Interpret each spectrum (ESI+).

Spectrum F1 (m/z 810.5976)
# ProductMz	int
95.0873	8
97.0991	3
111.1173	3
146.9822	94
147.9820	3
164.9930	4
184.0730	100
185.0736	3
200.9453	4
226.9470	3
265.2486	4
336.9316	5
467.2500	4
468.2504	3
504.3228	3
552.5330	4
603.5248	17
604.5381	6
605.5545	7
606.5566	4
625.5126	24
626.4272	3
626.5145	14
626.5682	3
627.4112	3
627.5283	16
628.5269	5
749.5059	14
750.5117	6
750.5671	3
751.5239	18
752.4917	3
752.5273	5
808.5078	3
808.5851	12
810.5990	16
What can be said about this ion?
C46H85NO8P+; most likely C46H84NO8P as [M+H]+. No structure assigned. Likely class: Glycerophospholipids. tR 8.7 min.
Assigned peaks: 164.9930 C4H6O5P+; 184.0730 C5H15NO4P+; 604.5381 C35H75NO4P+; 605.5545 C39H73O4+; 628.5269 C40H70NO4+; 751.5239 C43H76O8P+ (C3H9N lost); 810.5990 C46H85NO8P+ (precursor)

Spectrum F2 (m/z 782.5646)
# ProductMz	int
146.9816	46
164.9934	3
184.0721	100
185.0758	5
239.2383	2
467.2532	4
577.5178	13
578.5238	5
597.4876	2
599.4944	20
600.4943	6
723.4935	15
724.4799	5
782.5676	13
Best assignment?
Ion formula C42H82NNaO8P+; adduct and structure open. Likely class: Glycerophospholipids. tR 7.5 min.
Assigned peaks: 146.9816 C2H5NaO4P+; 600.4943 C36H67NNaO4+; 723.4935 C39H73NaO8P+ (C3H9N lost)

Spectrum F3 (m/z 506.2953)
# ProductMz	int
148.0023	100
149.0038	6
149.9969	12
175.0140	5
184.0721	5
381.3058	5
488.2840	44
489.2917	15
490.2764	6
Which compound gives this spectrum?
[M+Na]+ of C26H45NO5S: Taurolithocholic acid, CC(CCC(=O)NCCS(=O)(=O)O)C1CCC2C3CCC4CC(O)CCC4(C)C3CCC12C, or an isomer much like it. Likely class: Steroids and steroid derivatives. tR 5.3 min.
Assigned peaks: 149.9969 C5H5NNaOS+; 184.0721 C10H11NNaO+; 488.2840 C26H43NNaO4S+ (H2O lost)
Structure candidates for C26H45NO5S [M+Na]+, most likely first: Taurolithocholic acid, CC(CCC(=O)NCCS(=O)(=O)O)C1CCC2C3CCC4CC(O)CCC4(C)C3CCC12C: 0.07; CC(CCC(=O)NCCS(=O)(=O)O)C1CCC2C3C(O)CC4CCCCC4(C)C3CCC12C: 0.06; CC(CCC(=O)NCCS(=O)(=O)O)C1CCC2C3CCC4CC(O)CCC4(C)C3CC(C)C12: 0.03; not listed: 0.84

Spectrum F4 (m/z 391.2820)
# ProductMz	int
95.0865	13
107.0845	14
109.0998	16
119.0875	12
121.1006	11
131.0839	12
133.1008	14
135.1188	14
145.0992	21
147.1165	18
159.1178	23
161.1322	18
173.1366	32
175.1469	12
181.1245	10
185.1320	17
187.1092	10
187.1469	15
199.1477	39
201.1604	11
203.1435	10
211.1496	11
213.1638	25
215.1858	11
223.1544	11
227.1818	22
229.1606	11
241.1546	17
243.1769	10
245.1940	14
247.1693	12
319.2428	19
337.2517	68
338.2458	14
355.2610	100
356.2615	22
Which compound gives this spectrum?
Ion formula C24H39O4+; adduct and structure open. tR 5.3 min.
Assigned peaks: 95.0865 C7H11+; 107.0845 C8H11+; 109.0998 C8H13+; 121.1006 C9H13+; 131.0839 C10H11+; 133.1008 C10H13+; 147.1165 C11H15+; 159.1178 C12H15+; 161.1322 C12H17+; 175.1469 C13H19+; 185.1320 C14H17+; 187.1469 C14H19+; 199.1477 C15H19+; 203.1435 C14H19O+; 211.1496 C16H19+; 213.1638 C16H21+; 247.1693 C16H23O2+; 319.2428 C24H31+ (H8O4 lost); 337.2517 C24H33O+ (3 H2O lost); 355.2610 C24H35O2+ (2 H2O lost)

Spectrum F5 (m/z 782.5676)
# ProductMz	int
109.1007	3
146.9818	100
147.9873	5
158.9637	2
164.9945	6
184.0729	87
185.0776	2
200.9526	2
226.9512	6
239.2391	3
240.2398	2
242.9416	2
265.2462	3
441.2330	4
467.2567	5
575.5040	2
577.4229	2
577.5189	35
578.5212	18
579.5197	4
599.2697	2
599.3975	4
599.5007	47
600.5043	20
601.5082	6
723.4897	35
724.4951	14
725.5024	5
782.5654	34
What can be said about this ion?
Lipid PC 34:1 (C42H82NO8P, [M+Na]+); chains and positions are not fixed. tR 8.9 min.
Assigned peaks: 146.9818 C2H5NaO4P+; 723.4897 C39H73NaO8P+ (C3H9N lost); 725.5024 C39H75NaO8P+ (C3H7N lost); 782.5654 C42H82NNaO8P+ (precursor)

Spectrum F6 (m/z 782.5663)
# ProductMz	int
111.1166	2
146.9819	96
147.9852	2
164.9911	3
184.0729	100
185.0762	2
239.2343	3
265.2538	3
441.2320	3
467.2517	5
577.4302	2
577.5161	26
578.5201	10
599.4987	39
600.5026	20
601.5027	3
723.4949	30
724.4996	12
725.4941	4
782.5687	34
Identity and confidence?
Ion formula C42H82NNaO8P+; adduct and structure open. tR 8.3 min.
Assigned peaks: 146.9819 C2H5NaO4P+; 467.2517 C23H41NaO6P+; 723.4949 C39H73NaO8P+ (C3H9N lost); 782.5687 C42H82NNaO8P+ (precursor)

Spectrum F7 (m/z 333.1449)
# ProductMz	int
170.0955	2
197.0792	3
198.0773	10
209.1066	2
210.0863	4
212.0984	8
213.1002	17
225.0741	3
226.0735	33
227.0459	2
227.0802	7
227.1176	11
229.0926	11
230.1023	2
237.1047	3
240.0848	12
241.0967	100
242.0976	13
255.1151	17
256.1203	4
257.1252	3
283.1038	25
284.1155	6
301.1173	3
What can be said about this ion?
C17H21N2O5+; most likely C17H20N2O5 as [M+H]+. No structure assigned. tR 3.7 min.
Assigned peaks: 198.0773 C9H12NO4+; 213.1002 C13H13N2O+; 227.0802 C13H11N2O2+; 227.1176 C14H15N2O+; 240.0848 C11H14NO5+ (C6H7N lost); 241.0967 C14H13N2O2+ (C3H8O3 lost)

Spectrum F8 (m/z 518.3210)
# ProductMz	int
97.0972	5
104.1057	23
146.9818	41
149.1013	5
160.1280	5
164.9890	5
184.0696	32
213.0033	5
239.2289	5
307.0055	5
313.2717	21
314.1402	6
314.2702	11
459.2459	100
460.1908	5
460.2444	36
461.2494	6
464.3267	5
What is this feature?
Lipid LPC 16:0 (C24H50NO7P, [M+Na]+); chains and positions are not fixed. tR 5.9 min.
Assigned peaks: 104.1057 C5H14NO+; 146.9818 C2H5NaO4P+; 313.2717 C19H37O3+; 314.2702 C18H36NO3+; 459.2459 C21H41NaO7P+ (C3H9N lost); 460.2444 C20H40NNaO7P+ (C4H10 lost)

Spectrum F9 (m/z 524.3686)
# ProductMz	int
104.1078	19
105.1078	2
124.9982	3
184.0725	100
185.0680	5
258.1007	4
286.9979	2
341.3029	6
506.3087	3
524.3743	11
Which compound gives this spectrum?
Lipid: LPC 18:0 (C26H54NO7P, [M+H]+). tR 6.4 min.
Assigned peaks: 104.1078 C5H14NO+; 184.0725 C5H15NO4P+; 341.3029 C21H41O3+; 524.3743 C26H55NO7P+ (precursor)

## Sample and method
Acquired on: maXis
Method: positive mode LC-MS/MS, maXis
Run type: blank
Project: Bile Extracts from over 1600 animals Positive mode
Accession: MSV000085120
